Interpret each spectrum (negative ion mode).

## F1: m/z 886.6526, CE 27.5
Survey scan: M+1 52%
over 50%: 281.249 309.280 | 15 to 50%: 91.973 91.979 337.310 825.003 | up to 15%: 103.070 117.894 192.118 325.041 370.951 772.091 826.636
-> [M+HCOO]- of PC 40:2, C48H92NO8P (rule-based lipid annotation). Observed at 897 s.

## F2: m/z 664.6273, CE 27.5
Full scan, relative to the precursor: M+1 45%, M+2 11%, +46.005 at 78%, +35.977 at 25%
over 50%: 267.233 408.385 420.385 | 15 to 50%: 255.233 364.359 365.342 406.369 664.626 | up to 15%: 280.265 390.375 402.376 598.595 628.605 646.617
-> Main product ions: 420.385 C27H50NO2-, 408.385 C26H50NO2-. The ion is C42H82NO4-. Observed at 944 s.

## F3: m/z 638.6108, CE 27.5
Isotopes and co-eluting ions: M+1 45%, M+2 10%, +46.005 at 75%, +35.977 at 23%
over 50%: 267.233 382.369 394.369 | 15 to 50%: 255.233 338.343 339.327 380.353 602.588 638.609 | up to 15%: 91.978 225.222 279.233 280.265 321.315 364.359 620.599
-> The ion is C40H80NO4-. Another ion of the same compound would help confirm this. Observed at 955 s.

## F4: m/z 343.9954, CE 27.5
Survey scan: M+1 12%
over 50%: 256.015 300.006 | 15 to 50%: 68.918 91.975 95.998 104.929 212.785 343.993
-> No annotation. Observed at 981 s.

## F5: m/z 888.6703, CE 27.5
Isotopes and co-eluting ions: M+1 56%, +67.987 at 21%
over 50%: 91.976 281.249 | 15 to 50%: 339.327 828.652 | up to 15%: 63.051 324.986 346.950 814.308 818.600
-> Main product ions: 818.600 C44H85NO10P-, 339.327 C22H43O2-, 281.249 C18H33O2-. Fragments are those of a phosphatidylcholine. Mass fits PC 18:1_22:0, C48H94NO8P, as [M+HCOO]-. Observed at 1007 s.

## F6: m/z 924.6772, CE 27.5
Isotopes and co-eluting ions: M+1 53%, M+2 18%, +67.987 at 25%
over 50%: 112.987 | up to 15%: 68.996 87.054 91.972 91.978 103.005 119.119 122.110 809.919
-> The ion is C50H95NNaO12-. Another ion of the same compound would help confirm this. Observed at 1013 s.

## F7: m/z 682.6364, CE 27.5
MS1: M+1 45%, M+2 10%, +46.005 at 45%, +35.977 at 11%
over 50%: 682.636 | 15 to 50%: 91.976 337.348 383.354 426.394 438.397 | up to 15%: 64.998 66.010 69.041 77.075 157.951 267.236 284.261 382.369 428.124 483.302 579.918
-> The ion is C42H84NO5-. Class: Sphingolipids. Observed at 1013 s.

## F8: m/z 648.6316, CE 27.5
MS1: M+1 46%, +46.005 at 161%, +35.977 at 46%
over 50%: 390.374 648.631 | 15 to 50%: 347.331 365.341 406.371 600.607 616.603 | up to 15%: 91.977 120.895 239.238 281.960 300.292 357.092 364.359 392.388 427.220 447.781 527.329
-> The ion is C42H82NO3-. Class: Sphingolipids. Observed at 1022 s.

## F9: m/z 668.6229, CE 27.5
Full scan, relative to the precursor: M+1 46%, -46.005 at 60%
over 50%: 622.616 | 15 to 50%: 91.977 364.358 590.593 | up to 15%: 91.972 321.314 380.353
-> The ion is C41H82NO5-. Another ion of the same compound would help confirm this. Observed at 1029 s.

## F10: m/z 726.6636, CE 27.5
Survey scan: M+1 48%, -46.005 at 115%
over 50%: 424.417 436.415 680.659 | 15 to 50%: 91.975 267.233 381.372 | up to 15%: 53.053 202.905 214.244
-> Assigned ions: 680.659 C43H86NO4-, 436.415 C28H54NO2-. The ion is C44H88NO6-. Observed at 1075 s.

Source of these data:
Organism: Mus musculus
Acquired on: Thermo Q Exactive Orbitrap
Study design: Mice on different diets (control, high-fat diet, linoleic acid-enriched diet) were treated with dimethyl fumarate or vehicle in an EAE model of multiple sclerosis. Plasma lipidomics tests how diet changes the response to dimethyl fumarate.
This injection: medium: linoleic acid-enriched diet; material: blood plasma; treatment: vehicle; sample source: Plasma; diet: LA
Study: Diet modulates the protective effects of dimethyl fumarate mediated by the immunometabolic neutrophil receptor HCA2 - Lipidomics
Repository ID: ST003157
